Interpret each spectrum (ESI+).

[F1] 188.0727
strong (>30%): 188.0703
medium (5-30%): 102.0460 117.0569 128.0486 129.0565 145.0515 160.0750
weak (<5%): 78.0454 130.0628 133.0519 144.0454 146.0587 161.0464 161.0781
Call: Assigned ions: 160.0750 C10H10NO+, 146.0587 C9H8NO+, 128.0486 C9H6N+. The ion is C11H10NO2+. Likely class: Quinolines and derivatives. Estimated probability 1.00. Elutes at 300 s.

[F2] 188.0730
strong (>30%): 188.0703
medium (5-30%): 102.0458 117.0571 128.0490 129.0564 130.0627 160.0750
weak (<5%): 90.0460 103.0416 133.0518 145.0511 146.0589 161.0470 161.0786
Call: Fragments: 160.0750 C10H10NO+, 146.0589 C9H8NO+, 128.0490 C9H6N+. The ion is C11H10NO2+. Likely class: Quinolines and derivatives. Estimated probability 1.00. Elutes at 301 s.

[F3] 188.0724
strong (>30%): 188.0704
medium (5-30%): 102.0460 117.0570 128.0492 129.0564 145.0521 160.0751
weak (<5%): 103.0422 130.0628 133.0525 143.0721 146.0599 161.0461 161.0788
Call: Fragments: 160.0751 C10H10NO+, 146.0599 C9H8NO+, 128.0492 C9H6N+. The ion is C11H10NO2+. Likely class: Quinolines and derivatives. Estimated probability 1.00. Elutes at 302 s.

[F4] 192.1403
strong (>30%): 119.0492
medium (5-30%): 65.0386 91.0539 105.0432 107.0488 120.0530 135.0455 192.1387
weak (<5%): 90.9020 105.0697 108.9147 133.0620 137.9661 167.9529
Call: Fragment formulas: 119.0492 C8H7O+, 107.0488 C7H7O+, 91.0539 C7H7+. The ion is C12H18NO+. Likely class: Benzene and substituted derivatives. Estimated probability 1.00. Elutes at 343 s.

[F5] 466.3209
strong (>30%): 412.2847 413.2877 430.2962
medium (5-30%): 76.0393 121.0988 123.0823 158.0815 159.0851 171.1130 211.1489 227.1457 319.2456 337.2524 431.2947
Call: [M+H]+ of C26H43NO6. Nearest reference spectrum glycocholic acid, CC(CCC(=O)NCC(=O)O)C1CCC2C3C(O)CC4CC(O)CCC4(C)C3CC(O)C12C; the fit is partial, so an isomer is as likely. Class: Lipids and lipid-like molecules > Steroids and steroid derivatives. Elutes at 347 s.

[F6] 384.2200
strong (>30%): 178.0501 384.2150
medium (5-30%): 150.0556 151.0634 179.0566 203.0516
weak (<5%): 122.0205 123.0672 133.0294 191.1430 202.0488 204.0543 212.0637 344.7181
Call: Main product ions: 202.0488 C11H8NO3+, 191.1430 C13H19O+, 178.0501 C9H8NO3+. Likely formula C23H29NO4 ([M+H]+, ion C23H30NO4+). Estimated probability 0.94. Elutes at 381 s.
Chance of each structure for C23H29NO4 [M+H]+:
  0.10 CC1CCC2C(C)(C)C(=O)CCC23Oc2c(cc(O)c4c2CNC4=O)CC13C
  0.06 CC1CCC2C(C)(C)C3OC3CC23Oc2c(cc(O)c4c2CNC4=O)CC13C
  0.05 CC1CCC2C(C)(C)C3OC3CC23Oc2c(c(O)cc4c2CNC4=O)CC13C
  0.05 CC1C=CC2C(C)(C)C(O)CCC2(C)C12Cc1c(O)cc3c(c1O2)CNC3=O (in silico)
  0.74 something else

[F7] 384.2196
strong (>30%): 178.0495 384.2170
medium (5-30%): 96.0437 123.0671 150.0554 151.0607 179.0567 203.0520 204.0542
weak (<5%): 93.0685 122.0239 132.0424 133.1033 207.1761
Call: Main product ions: 178.0495 C9H8NO3+, 150.0554 C8H8NO2+, 122.0239 C6H4NO2+, 96.0437 C5H6NO+. Likely formula C23H29NO4 ([M+H]+, ion C23H30NO4+). Likely class: Isoindoles and derivatives. Estimated probability 0.91. Elutes at 382 s.
Chance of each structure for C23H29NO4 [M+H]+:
  0.13 Chartarlactam E, CC1CCC2C(C)(C)C(=O)CCC2(C)C12Cc1c(O)cc3c(c1O2)CNC3=O
  0.08 CC1CCC2C(C)(C)C(=O)CCC23Oc2c(cc(O)c4c2CNC4=O)CC13C
  0.06 CC1CCC2C(C)(C)C3OC3CC23Oc2c(c(O)cc4c2CNC4=O)CC13C
  0.73 something else

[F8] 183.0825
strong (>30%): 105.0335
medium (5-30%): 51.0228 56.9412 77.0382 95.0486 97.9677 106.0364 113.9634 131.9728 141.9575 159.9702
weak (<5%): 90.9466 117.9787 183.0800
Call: Fragments: 105.0335 C7H5O+, 95.0486 C6H7O+, 77.0382 C6H5+, 51.0228 C4H3+. Best structure, with high confidence: Benzophenone, O=C(c1ccccc1)c1ccccc1 (C13H10O, [M+H]+). Likely class: Benzene and substituted derivatives. Estimated probability 0.92. Elutes at 406 s.
Chance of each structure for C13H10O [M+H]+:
  0.92 Benzophenone, O=C(c1ccccc1)c1ccccc1
  0.08 something else

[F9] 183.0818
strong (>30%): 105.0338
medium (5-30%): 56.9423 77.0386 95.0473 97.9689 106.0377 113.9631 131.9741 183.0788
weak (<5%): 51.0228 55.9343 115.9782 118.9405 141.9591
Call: Fragment formulas: 105.0338 C7H5O+, 77.0386 C6H5+. Best structure, with high confidence: Benzophenone, O=C(c1ccccc1)c1ccccc1 (C13H10O, [M+H]+). Likely class: Benzene and substituted derivatives. Estimated probability 0.92. Elutes at 408 s.
Chance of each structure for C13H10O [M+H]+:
  0.92 Benzophenone, O=C(c1ccccc1)c1ccccc1
  0.08 something else

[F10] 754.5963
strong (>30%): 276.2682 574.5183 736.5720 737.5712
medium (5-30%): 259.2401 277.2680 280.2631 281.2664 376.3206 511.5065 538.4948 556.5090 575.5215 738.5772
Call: Assigned ions: 736.5720 C43H78NO8+, 574.5183 C37H68NO3+, 280.2631 C18H34NO+, 276.2682 C19H34N+. Likely formula C43H79NO9 ([M+H]+, ion C43H80NO9+). Estimated probability 0.99. Elutes at 571 s.

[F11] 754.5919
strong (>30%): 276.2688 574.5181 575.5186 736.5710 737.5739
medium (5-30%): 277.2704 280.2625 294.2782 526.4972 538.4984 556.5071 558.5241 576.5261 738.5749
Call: Fragment formulas: 736.5710 C43H78NO8+, 574.5181 C37H68NO3+, 276.2688 C19H34N+. Likely formula C43H79NO9 ([M+H]+, ion C43H80NO9+). Estimated probability 0.99. Elutes at 575 s.

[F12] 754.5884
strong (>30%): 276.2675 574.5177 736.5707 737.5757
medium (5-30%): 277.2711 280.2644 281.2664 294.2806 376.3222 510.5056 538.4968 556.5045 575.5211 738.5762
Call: Peaks explained: 736.5707 C43H78NO8+, 276.2675 C19H34N+. Likely formula C43H79NO9 ([M+H]+, ion C43H80NO9+). Estimated probability 0.99. Elutes at 578 s.

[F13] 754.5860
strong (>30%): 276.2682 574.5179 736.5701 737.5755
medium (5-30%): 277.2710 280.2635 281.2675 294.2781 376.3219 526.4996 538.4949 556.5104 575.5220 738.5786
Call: Main product ions: 736.5701 C43H78NO8+, 574.5179 C37H68NO3+, 556.5104 C37H66NO2+, 294.2781 C19H36NO+, 280.2635 C18H34NO+, 276.2682 C19H34N+. Likely formula C43H79NO9 ([M+H]+, ion C43H80NO9+). Estimated probability 0.99. Elutes at 580 s.

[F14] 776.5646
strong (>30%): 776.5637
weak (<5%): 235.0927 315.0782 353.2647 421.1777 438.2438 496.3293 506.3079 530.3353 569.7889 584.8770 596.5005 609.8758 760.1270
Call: Not annotated. Elutes at 581 s.

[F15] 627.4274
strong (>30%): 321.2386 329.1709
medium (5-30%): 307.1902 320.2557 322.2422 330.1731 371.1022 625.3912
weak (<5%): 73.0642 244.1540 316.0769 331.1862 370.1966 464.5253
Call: No confident match or formula. Elutes at 591 s.

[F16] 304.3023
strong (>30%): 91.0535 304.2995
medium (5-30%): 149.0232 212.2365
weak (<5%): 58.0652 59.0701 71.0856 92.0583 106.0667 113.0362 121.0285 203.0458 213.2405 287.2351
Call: Fragment formulas: 212.2365 C14H30N+, 91.0535 C7H7+, 71.0856 C5H11+, 58.0652 C3H8N+. The ion is C21H38N+. Estimated probability 0.99. Elutes at 593 s.

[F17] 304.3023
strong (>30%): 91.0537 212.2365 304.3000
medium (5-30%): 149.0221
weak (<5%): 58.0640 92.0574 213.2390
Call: Assigned ions: 212.2365 C14H30N+, 91.0537 C7H7+, 58.0640 C3H8N+. [M]+ of C21H38N: Benzododecinium, CCCCCCCCCCCC[N+](C)(C)Cc1ccccc1, or an isomer much like it. Likely class: Benzene and substituted derivatives. Estimated probability 0.94. Elutes at 596 s.
Chance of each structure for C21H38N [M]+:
  0.94 Benzododecinium, CCCCCCCCCCCC[N+](C)(C)Cc1ccccc1
  0.06 something else

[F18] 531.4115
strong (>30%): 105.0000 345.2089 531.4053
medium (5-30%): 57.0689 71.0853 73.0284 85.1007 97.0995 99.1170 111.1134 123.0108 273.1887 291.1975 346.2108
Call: Assigned ions: 345.2089 C18H33O4S+, 291.1975 C15H31O3S+, 105.0000 C3H5O2S+. Level 3: C30H58O5S | [M+H]+ | C(CCCCCOC(=O)CCSCCC(=O)OCCCCCCCCCCCC)C(O)CCCCC or isomer Branching and double-bond position are not determined by this spectrum. Elutes at 601 s.

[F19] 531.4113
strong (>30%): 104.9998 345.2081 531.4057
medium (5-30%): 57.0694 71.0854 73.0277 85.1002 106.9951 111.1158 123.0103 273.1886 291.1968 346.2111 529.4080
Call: Fragment formulas: 345.2081 C18H33O4S+, 123.0103 C3H7O3S+, 104.9998 C3H5O2S+. [M+H]+ of C30H58O5S; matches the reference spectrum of C(C)CCCCCCCCCCOC(=O)CCSCCC(=O)OCCCCCCC(O)CCCCC. Chain, branch and double-bond positions are not determined. Elutes at 604 s.

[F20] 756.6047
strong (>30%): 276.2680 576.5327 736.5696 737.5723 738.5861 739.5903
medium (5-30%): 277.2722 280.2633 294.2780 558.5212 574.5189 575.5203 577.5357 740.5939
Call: Peaks explained: 738.5861 C43H80NO8+, 576.5327 C37H70NO3+, 574.5189 C37H68NO3+, 276.2680 C19H34N+. Likely formula C43H81NO9 ([M+H]+, ion C43H82NO9+). Estimated probability 0.96. Elutes at 605 s.

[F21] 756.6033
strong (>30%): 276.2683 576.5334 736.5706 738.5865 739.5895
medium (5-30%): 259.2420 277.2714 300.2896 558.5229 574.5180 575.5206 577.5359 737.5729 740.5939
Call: Peaks explained: 738.5865 C43H80NO8+, 576.5334 C37H70NO3+, 276.2683 C19H34N+. Likely formula C43H81NO9 ([M+H]+, ion C43H82NO9+). Estimated probability 0.96. Elutes at 608 s.

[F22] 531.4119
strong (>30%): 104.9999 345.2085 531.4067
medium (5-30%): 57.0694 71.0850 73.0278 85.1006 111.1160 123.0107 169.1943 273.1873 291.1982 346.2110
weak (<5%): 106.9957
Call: Peaks explained: 345.2085 C18H33O4S+, 291.1982 C15H31O3S+, 273.1873 C15H29O2S+, 123.0107 C3H7O3S+, 104.9999 C3H5O2S+, 73.0278 C3H5O2+. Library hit: CCCCCCCCCCCCOC(=O)CCSCCC(=O)OCCCCCCC(O)CCCCC; C30H58O5S; [M+H]+. The spectrum does not place double bonds or branches. (Carboxylic acids and derivatives). Elutes at 610 s.

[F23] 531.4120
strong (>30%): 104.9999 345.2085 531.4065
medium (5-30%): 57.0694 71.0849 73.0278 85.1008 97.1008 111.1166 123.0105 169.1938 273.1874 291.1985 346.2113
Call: Peaks explained: 345.2085 C18H33O4S+, 291.1985 C15H31O3S+, 273.1874 C15H29O2S+, 123.0105 C3H7O3S+, 104.9999 C3H5O2S+, 73.0278 C3H5O2+. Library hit: CCCCCCCCCCCCOC(=O)CCSCCC(=O)OCCCCCCC(O)CCCCC; C30H58O5S; [M+H]+. Chain isomers are possible. Elutes at 618 s.

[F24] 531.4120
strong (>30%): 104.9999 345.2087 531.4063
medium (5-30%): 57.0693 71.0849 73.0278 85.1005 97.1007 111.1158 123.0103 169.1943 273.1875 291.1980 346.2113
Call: C30H58O5S, [M+H]+, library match (level 2). SMILES CCCCCCCCCCCCOC(=O)CCSCCC(=O)OCCCCCCC(O)CCCCC The spectrum does not place double bonds or branches. Elutes at 619 s.

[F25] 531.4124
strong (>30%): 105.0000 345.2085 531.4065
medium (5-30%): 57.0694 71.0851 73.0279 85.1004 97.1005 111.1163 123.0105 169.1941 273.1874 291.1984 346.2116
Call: Assigned ions: 345.2085 C18H33O4S+, 291.1984 C15H31O3S+, 273.1874 C15H29O2S+, 123.0105 C3H7O3S+, 105.0000 C3H5O2S+, 73.0279 C3H5O2+. C30H58O5S, [M+H]+, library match (level 2). SMILES CCCCCCCCCCCCOC(=O)CCSCCC(=O)OCCCCCCC(O)CCCCC Chain, branch and double-bond positions are not determined. Elutes at 623 s.

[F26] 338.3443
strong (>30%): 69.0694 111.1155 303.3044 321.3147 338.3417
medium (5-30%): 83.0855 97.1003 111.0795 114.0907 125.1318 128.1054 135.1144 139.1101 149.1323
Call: Level 3: C22H43NO | [M+H]+ | FA 22:1 amide or isomer. The chain is known only by its carbons and double bonds. Belongs to fatty acid amide. Elutes at 625 s.

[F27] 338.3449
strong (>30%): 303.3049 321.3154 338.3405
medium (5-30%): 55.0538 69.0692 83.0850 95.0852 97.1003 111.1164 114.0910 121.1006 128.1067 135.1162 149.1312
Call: The precursor loses H3N (ammonia) to 321.3154. Lipid FA 22:1 amide (C22H43NO, [M+H]+), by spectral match. The chain is known only by its carbons and double bonds. (fatty acid amide). Elutes at 630 s.

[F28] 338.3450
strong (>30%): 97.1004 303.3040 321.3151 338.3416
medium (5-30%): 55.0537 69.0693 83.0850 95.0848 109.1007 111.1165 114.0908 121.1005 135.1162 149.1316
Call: Fragment formulas: 321.3151 C22H41O+, 303.3040 C22H39+, 97.1004 C7H13+, 69.0693 C5H9+. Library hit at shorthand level: FA 22:1 amide | C22H43NO | [M+H]+. Compound class: fatty acid amide. Elutes at 633 s.

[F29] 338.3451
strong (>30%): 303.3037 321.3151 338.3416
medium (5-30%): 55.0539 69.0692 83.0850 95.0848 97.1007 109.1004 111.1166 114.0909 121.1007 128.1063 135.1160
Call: Peaks explained: 321.3151 C22H41O+, 303.3037 C22H39+. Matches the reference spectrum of FA 22:1 amide: C22H43NO, ion [M+H]+. The chain is known only by its carbons and double bonds. Class: fatty acid amide. Elutes at 641 s.

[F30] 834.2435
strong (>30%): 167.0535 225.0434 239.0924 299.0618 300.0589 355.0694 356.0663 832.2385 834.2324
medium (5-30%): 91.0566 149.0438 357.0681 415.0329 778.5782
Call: Unknown. Elutes at 673 s.

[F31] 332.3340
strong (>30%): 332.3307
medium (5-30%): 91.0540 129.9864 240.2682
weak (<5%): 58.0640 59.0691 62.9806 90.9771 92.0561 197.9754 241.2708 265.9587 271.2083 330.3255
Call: Main product ions: 240.2682 C16H34N+, 91.0540 C7H7+, 58.0640 C3H8N+. [M]+ of C23H42N: Benzyl-dimethyl-tetradecylammonium, CCCCCCCCCCCCCC[N+](C)(C)Cc1ccccc1, or an isomer much like it. Likely class: Benzene and substituted derivatives. Estimated probability 0.90. Elutes at 723 s.
Chance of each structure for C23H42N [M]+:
  0.90 Benzyl-dimethyl-tetradecylammonium, CCCCCCCCCCCCCC[N+](C)(C)Cc1ccccc1
  0.10 something else

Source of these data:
Instrument: Xevo G2 Q-Tof
Sample metadata: run type: medium control
Study: Stachybotrys at
Keywords: spirolactans
MassIVE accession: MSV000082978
